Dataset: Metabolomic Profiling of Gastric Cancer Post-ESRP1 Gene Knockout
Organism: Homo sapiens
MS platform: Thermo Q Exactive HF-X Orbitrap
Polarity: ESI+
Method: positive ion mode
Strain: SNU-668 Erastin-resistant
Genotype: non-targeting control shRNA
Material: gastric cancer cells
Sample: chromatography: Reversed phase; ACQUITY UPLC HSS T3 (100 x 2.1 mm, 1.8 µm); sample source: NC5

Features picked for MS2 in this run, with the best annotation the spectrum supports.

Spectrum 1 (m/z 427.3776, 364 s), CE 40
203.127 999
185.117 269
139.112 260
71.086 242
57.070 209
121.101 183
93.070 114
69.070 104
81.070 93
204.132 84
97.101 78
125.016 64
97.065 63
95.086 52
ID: Likely formula C26H50O4 ([M+H]+, ion C26H51O4+). Class: Fatty Acyls. Confidence 0.98.
Peaks:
  57.070 = C4H9+
  69.070 = C5H9+
  71.086 = C5H11+
  81.070 = C6H9+
  93.070 = C7H9+
  95.086 = C7H11+
  97.065 = C6H9O+
  97.101 = C7H13+
  121.101 = C9H13+
  139.112 = C9H15O+
  185.117 = C10H17O3+
  203.127 = C10H19O4+
Structure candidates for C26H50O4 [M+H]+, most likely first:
  bis (2ethylhexyl) sebacate, CCCCC(CC)COC(=O)CCCCCCCCC(=O)OCC(CC)CCCC, p=11%
  Dioctyl sebacate, CCCCCCCCOC(=O)CCCCCCCCC(=O)OCCCCCCCC, p=8%
  something else, p=81%

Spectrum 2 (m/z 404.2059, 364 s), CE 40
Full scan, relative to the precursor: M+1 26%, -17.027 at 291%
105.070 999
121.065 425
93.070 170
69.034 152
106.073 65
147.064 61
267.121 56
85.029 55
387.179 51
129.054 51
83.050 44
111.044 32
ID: Likely formula C22H26O6 ([M+NH4]+, ion C22H30NO6+). Confidence 0.97.
Peaks:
  69.034 = C4H5O+
  83.050 = C5H7O+
  85.029 = C4H5O2+
  93.070 = C7H9+
  105.070 = C8H9+
  121.065 = C8H9O+
  129.054 = C6H9O3+
  147.064 = C6H11O4+
  387.179 = C22H27O6+ (loss of NH3)
Structure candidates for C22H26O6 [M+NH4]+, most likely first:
  Cc1ccc(C2OC3COC(c4ccc(C)cc4)OC3C(C(O)CO)O2)cc1, p=47%
  Cc1ccc(C2OCC(C(O)C(O)C3COC(c4ccc(C)cc4)O3)O2)cc1, p=9%
  Cc1ccccc1C1OC2COC(c3ccccc3C)OC2C(C(O)CO)O1, p=4%
  Cc1ccc(C2OCC(C3OC(c4ccc(C)cc4)OC3C(O)CO)O2)cc1, p=3%
  something else, p=37%

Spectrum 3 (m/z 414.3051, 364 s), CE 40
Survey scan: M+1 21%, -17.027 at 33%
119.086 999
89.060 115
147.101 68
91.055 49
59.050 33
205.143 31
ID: Composition C19H44NO8+; not identified further. This ion alone may not settle the call. Confidence 0.94.
Peaks:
  89.060 = C4H9O2+
  91.055 = C7H7+
  119.086 = C9H11+
  147.101 = C7H15O3+

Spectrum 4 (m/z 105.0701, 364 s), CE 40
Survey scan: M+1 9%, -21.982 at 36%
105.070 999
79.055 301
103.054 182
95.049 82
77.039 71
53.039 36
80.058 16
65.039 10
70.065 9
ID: Composition C8H9+; not identified further. Confidence 1.00.
Peaks:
  53.039 = C4H5+ (loss of C4H4)
  77.039 = C6H5+ (loss of C2H4)
  79.055 = C6H7+ (loss of C2H2)
  105.070 = C8H9+ (precursor)

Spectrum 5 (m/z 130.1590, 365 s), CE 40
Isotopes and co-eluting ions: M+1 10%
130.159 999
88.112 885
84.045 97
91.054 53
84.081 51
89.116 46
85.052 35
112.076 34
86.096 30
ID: Composition C8H20N+; not identified further. Confidence 1.00.
Peaks:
  88.112 = C5H14N+ (loss of C3H6)
  130.159 = C8H20N+ (precursor)

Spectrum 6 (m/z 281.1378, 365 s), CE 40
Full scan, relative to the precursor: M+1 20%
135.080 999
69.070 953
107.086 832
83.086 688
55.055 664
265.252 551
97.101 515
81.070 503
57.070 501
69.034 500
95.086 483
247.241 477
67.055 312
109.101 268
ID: Composition C15H21O5+; not identified further. Confidence 0.98.
Peaks:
  55.055 = C4H7+
  57.070 = C4H9+
  67.055 = C5H7+
  69.034 = C4H5O+
  69.070 = C5H9+
  81.070 = C6H9+
  83.086 = C6H11+
  95.086 = C7H11+
  97.101 = C7H13+
  107.086 = C8H11+
  109.101 = C8H13+
  135.080 = C9H11O+

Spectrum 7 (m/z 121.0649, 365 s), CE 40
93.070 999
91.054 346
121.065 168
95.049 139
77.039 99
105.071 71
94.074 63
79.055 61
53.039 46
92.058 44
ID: Composition C8H9O+; not identified further. Class: Benzene and substituted derivatives. Confidence 1.00.
Peaks:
  53.039 = C4H5+ (loss of C4H4O)
  77.039 = C6H5+ (loss of C2H4O)
  79.055 = C6H7+ (loss of C2H2O)
  91.054 = C7H7+ (loss of CH2O)
  93.070 = C7H9+ (loss of CO)
  95.049 = C6H7O+ (loss of C2H2)
  121.065 = C8H9O+ (precursor)

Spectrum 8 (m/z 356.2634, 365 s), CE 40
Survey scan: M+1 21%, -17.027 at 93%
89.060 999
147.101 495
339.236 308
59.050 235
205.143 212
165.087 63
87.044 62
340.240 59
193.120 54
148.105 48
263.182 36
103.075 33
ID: Likely formula C16H34O7 ([M+NH4]+, ion C16H38NO7+). Confidence 0.91.
Peaks:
  59.050 = C3H7O+
  87.044 = C4H7O2+
  89.060 = C4H9O2+
  147.101 = C7H15O3+
Structure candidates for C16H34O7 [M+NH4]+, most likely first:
  CC(O)COC(C)COC(C)COC(C)COCCOCCO, p=11%
  CC(CO)OCC(C)OCC(C)OCC(C)OCCOCCO (in silico), p=4%
  something else, p=85%

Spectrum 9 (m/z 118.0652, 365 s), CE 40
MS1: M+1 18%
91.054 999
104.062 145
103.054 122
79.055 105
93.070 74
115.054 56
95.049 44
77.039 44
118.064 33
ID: Composition C8H8N+; not identified further. Confidence 0.99.
Peaks:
  77.039 = C6H5+ (loss of C2H3N)
  79.055 = C6H7+ (loss of C2HN)
  91.054 = C7H7+ (loss of HCN)
  118.064 = C8H8N+ (precursor)

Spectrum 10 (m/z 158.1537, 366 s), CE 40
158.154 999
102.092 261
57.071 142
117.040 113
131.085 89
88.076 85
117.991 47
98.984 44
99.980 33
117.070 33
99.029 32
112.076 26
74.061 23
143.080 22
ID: Composition C9H20NO+; not identified further. Confidence 0.95.
Peaks:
  57.071 = C4H9+
  74.061 = C3H8NO+ (loss of C6H12)
  88.076 = C4H10NO+ (loss of C5H10)
  102.092 = C5H12NO+ (loss of C4H8)
  158.154 = C9H20NO+ (precursor)

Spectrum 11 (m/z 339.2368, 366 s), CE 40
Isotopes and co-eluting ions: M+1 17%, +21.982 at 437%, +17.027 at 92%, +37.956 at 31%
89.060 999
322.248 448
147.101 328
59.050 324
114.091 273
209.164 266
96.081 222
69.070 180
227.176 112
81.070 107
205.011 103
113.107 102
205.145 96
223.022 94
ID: Likely formula C16H34O7 ([M+H]+, ion C16H35O7+). Confidence 0.96.
Peaks:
  59.050 = C3H7O+
  69.070 = C5H9+
  81.070 = C6H9+
  89.060 = C4H9O2+
  147.101 = C7H15O3+
  205.145 = C10H21O4+
Structure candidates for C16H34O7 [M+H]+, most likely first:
  CC(O)COC(C)COC(C)COC(C)COCCOCCO, p=9%
  CC(CO)OCC(C)OCC(C)OCC(C)OCCOCCO (in silico), p=3%
  something else, p=88%

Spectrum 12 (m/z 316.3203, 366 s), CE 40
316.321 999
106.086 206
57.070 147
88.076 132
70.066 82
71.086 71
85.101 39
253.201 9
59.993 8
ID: Composition C19H42NO2+; not identified further. Confidence 1.00.
Peaks:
  57.070 = C4H9+
  71.086 = C5H11+
  85.101 = C6H13+
  316.321 = C19H42NO2+ (precursor)

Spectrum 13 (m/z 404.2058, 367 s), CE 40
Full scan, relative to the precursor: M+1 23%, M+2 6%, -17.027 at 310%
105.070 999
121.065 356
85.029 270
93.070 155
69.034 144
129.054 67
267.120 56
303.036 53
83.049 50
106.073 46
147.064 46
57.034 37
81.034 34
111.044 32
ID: Likely formula C22H26O6 ([M+NH4]+, ion C22H30NO6+). Confidence 0.96.
Peaks:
  69.034 = C4H5O+
  83.049 = C5H7O+
  85.029 = C4H5O2+
  93.070 = C7H9+
  105.070 = C8H9+
  121.065 = C8H9O+
  129.054 = C6H9O3+
Structure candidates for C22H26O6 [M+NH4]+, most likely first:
  Cc1ccc(C2OC3COC(c4ccc(C)cc4)OC3C(C(O)CO)O2)cc1, p=47%
  Cc1ccc(C2OCC(C(O)C(O)C3COC(c4ccc(C)cc4)O3)O2)cc1, p=9%
  Cc1ccccc1C1OC2COC(c3ccccc3C)OC2C(C(O)CO)O1, p=4%
  Cc1ccc(C2OCC(C3OC(c4ccc(C)cc4)OC3C(O)CO)O2)cc1, p=3%
  something else, p=37%

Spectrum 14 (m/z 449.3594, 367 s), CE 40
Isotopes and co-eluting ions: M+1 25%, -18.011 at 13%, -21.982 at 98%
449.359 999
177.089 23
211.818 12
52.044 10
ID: Likely formula C26H50O4 ([M+Na]+, ion C26H50NaO4+). This ion alone may not settle the call. Confidence 0.92.
Peaks:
  177.089 = C9H14NaO2+
  449.359 = C26H50NaO4+ (precursor)

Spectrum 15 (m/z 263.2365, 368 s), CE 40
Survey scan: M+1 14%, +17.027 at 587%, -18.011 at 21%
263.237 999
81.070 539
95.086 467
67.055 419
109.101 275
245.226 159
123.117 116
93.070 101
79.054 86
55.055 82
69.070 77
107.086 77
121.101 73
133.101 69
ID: Composition C18H31O+; not identified further. Confidence 1.00.
Peaks:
  55.055 = C4H7+
  67.055 = C5H7+
  69.070 = C5H9+
  79.054 = C6H7+
  81.070 = C6H9+
  93.070 = C7H9+
  95.086 = C7H11+
  107.086 = C8H11+
  109.101 = C8H13+
  121.101 = C9H13+
  123.117 = C9H15+
  133.101 = C10H13+
  245.226 = C18H29+ (loss of H2O)
  263.237 = C18H31O+ (precursor)

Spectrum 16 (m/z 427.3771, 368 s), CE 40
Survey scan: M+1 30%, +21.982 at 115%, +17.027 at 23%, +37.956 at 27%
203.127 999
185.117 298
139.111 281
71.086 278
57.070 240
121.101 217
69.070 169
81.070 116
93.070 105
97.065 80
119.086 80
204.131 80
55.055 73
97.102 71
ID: Likely formula C26H50O4 ([M+H]+, ion C26H51O4+). Class: Fatty Acyls. Confidence 0.98.
Peaks:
  55.055 = C4H7+
  57.070 = C4H9+
  69.070 = C5H9+
  71.086 = C5H11+
  81.070 = C6H9+
  93.070 = C7H9+
  97.065 = C6H9O+
  97.102 = C7H13+
  119.086 = C9H11+
  121.101 = C9H13+
  139.111 = C9H15O+
  185.117 = C10H17O3+
  203.127 = C10H19O4+
Structure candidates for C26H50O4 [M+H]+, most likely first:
  bis (2ethylhexyl) sebacate, CCCCC(CC)COC(=O)CCCCCCCCC(=O)OCC(CC)CCCC, p=11%
  Dioctyl sebacate, CCCCCCCCOC(=O)CCCCCCCCC(=O)OCCCCCCCC, p=8%
  something else, p=81%

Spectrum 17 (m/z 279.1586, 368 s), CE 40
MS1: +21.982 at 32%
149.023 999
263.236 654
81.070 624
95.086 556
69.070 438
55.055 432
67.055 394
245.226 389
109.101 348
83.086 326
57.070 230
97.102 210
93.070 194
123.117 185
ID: Likely formula C16H22O4 ([M+H]+, ion C16H23O4+). Confidence 0.98.
Peaks:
  55.055 = C4H7+
  57.070 = C4H9+
  67.055 = C5H7+
  69.070 = C5H9+
  81.070 = C6H9+
  83.086 = C6H11+
  93.070 = C7H9+
  95.086 = C7H11+
  97.102 = C7H13+
  109.101 = C8H13+
  123.117 = C9H15+
  149.023 = C8H5O3+
Structure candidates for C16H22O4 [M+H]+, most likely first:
  Dibutyl phthalate, CCCCOC(=O)c1ccccc1C(=O)OCCCC, p=30%
  Diisobutyl phthalate, CC(C)COC(=O)c1ccccc1C(=O)OCC(C)C, p=11%
  something else, p=59%

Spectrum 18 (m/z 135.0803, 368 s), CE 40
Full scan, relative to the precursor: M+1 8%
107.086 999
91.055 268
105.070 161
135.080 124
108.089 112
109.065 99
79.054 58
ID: Composition C9H11O+; not identified further. Possibly formed in the source. Confidence 1.00.
Peaks:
  79.054 = C6H7+ (loss of C3H4O)
  91.055 = C7H7+ (loss of C2H4O)
  105.070 = C8H9+ (loss of CH2O)
  107.086 = C8H11+ (loss of CO)
  109.065 = C7H9O+ (loss of C2H2)
  135.080 = C9H11O+ (precursor)

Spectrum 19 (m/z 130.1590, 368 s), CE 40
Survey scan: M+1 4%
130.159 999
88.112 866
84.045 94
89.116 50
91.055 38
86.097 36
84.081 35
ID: Composition C8H20N+; not identified further. Class: Organonitrogen compounds. Confidence 1.00.
Peaks:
  86.097 = C5H12N+ (loss of C3H8)
  88.112 = C5H14N+ (loss of C3H6)
  130.159 = C8H20N+ (precursor)

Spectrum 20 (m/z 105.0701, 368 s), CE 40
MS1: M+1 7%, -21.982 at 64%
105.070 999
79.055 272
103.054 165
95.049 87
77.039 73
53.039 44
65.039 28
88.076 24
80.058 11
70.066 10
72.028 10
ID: Composition C8H9+; not identified further. Confidence 1.00.
Peaks:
  53.039 = C4H5+ (loss of C4H4)
  65.039 = C5H5+ (loss of C3H4)
  77.039 = C6H5+ (loss of C2H4)
  79.055 = C6H7+ (loss of C2H2)
  105.070 = C8H9+ (precursor)

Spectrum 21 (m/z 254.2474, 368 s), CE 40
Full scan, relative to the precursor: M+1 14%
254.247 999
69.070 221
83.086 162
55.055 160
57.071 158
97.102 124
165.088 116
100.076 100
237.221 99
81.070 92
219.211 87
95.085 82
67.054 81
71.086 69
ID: Composition C16H32NO+; not identified further. Class: Fatty Acyls. Possibly formed in the source. Confidence 1.00.
Peaks:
  55.055 = C4H7+
  57.071 = C4H9+
  67.054 = C5H7+
  69.070 = C5H9+
  71.086 = C5H11+
  81.070 = C6H9+
  83.086 = C6H11+
  95.085 = C7H11+
  97.102 = C7H13+
  100.076 = C5H10NO+
  219.211 = C16H27+ (loss of H2O + NH3)
  237.221 = C16H29O+ (loss of NH3)
  254.247 = C16H32NO+ (precursor)

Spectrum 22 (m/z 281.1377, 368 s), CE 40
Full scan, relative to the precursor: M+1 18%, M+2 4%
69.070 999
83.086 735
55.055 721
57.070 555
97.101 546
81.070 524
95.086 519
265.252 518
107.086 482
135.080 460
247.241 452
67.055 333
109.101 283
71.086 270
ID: Composition C15H21O5+; not identified further. Confidence 0.99.
Peaks:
  55.055 = C4H7+
  57.070 = C4H9+
  67.055 = C5H7+
  69.070 = C5H9+
  71.086 = C5H11+
  81.070 = C6H9+
  83.086 = C6H11+
  95.086 = C7H11+
  97.101 = C7H13+
  107.086 = C8H11+
  109.101 = C8H13+
  135.080 = C9H11O+

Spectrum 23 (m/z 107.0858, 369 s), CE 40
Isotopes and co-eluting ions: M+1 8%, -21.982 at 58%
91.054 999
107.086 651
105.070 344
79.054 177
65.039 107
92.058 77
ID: Composition C8H11+; not identified further. Confidence 1.00.
Peaks:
  65.039 = C5H5+ (loss of C3H6)
  79.054 = C6H7+ (loss of C2H4)
  91.054 = C7H7+ (loss of CH4)
  107.086 = C8H11+ (precursor)
Structure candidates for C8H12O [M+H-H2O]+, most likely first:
  2,5-dimethylcyclohexa-2,4-dien-1-ol, CC1=CC=C(C)C(O)C1, p=7%
  1,5-dimethylcyclohexa-2,4-dien-1-ol, CC1=CC=CC(C)(O)C1, p=6%
  1,4-dimethylcyclohexa-2,4-dien-1-ol, CC1=CCC(C)(O)C=C1, p=5%
  something else, p=82%

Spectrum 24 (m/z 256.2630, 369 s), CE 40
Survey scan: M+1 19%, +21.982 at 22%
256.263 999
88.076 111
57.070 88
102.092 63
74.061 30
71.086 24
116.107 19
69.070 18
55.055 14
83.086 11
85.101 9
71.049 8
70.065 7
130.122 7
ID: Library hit: Palmitamide; C16H33NO; [M+H]+; C(C)CCCCCCCCCCCCCC(N)=O. Lipid shorthand: FA 16:0 amide. Branching and double-bond position are not determined by this spectrum.
Peaks:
  55.055 = C4H7+
  57.070 = C4H9+
  69.070 = C5H9+
  71.049 = C4H7O+
  71.086 = C5H11+
  74.061 = C3H8NO+
  83.086 = C6H11+
  85.101 = C6H13+
  88.076 = C4H10NO+
  102.092 = C5H12NO+
  116.107 = C6H14NO+
  130.122 = C7H16NO+
  256.263 = C16H34NO+ (precursor)

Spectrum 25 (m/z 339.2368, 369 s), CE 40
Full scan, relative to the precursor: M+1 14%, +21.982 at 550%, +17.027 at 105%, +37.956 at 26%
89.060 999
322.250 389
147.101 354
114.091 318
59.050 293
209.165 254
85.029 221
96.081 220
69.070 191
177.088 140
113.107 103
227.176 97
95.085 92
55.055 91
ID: Likely formula C16H34O7 ([M+H]+, ion C16H35O7+). Class: Organooxygen compounds. Confidence 0.97.
Peaks:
  55.055 = C4H7+
  59.050 = C3H7O+
  69.070 = C5H9+
  85.029 = C4H5O2+
  89.060 = C4H9O2+
  95.085 = C7H11+
  147.101 = C7H15O3+
Structure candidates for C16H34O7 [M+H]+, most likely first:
  CC(O)COC(C)COC(C)COC(C)COCCOCCO, p=9%
  CC(CO)OCC(C)OCC(C)OCC(C)OCCOCCO (in silico), p=3%
  something else, p=88%

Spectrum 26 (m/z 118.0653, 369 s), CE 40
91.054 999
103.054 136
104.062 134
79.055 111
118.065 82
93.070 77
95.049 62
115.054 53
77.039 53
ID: Composition C8H8N+; not identified further. Confidence 1.00.
Peaks:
  77.039 = C6H5+ (loss of C2H3N)
  79.055 = C6H7+ (loss of C2HN)
  91.054 = C7H7+ (loss of HCN)
  118.065 = C8H8N+ (precursor)

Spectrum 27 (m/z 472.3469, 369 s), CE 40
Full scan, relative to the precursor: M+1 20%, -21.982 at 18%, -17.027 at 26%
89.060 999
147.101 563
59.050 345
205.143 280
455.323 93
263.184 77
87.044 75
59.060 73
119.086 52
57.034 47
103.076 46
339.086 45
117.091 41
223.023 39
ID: Likely formula C22H46O9 ([M+NH4]+, ion C22H50NO9+). Confidence 0.98.
Peaks:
  57.034 = C3H5O+
  59.050 = C3H7O+
  87.044 = C4H7O2+
  89.060 = C4H9O2+
  103.076 = C5H11O2+
  117.091 = C6H13O2+
  119.086 = C9H11+
  147.101 = C7H15O3+
  205.143 = C10H21O4+

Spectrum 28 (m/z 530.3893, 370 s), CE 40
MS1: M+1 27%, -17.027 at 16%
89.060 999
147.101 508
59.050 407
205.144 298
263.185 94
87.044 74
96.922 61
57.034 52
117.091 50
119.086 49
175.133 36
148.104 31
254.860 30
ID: Likely formula C25H52O10 ([M+NH4]+, ion C25H56NO10+). Confidence 0.97.
Peaks:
  57.034 = C3H5O+
  59.050 = C3H7O+
  87.044 = C4H7O2+
  89.060 = C4H9O2+
  117.091 = C6H13O2+
  119.086 = C9H11+
  147.101 = C7H15O3+
  205.144 = C10H21O4+
  263.185 = C13H27O5+
Structure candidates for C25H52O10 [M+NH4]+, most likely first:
  CC(CO)OCC(C)OCC(C)OCC(C)OCC(C)OCC(C)OCC(C)OCCOCCO (in silico), p=8%
  COCC(O)COC(C)COC(C)COC(C)COC(C)COC(C)COC(C)COC(C)CO, p=3%
  something else, p=89%

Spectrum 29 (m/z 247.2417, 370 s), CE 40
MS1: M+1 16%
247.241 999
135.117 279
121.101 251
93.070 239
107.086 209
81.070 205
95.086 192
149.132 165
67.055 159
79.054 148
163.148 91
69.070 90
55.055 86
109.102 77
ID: Composition C18H31+; not identified further. Confidence 1.00.
Peaks:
  55.055 = C4H7+
  67.055 = C5H7+
  69.070 = C5H9+
  79.054 = C6H7+
  81.070 = C6H9+
  93.070 = C7H9+
  95.086 = C7H11+
  107.086 = C8H11+
  109.102 = C8H13+
  121.101 = C9H13+
  135.117 = C10H15+
  149.132 = C11H17+ (loss of C7H14)
  163.148 = C12H19+ (loss of C6H12)
  247.241 = C18H31+ (precursor)

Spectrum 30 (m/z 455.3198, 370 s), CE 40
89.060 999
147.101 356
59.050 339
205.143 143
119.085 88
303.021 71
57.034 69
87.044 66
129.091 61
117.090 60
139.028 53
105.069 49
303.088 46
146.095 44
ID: Likely formula C22H46O9 ([M+H]+, ion C22H47O9+). Class: Organooxygen compounds. Confidence 0.96.
Peaks:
  57.034 = C3H5O+
  59.050 = C3H7O+
  87.044 = C4H7O2+
  89.060 = C4H9O2+
  105.069 = C8H9+
  119.085 = C9H11+
  129.091 = C7H13O2+
  147.101 = C7H15O3+
  205.143 = C10H21O4+
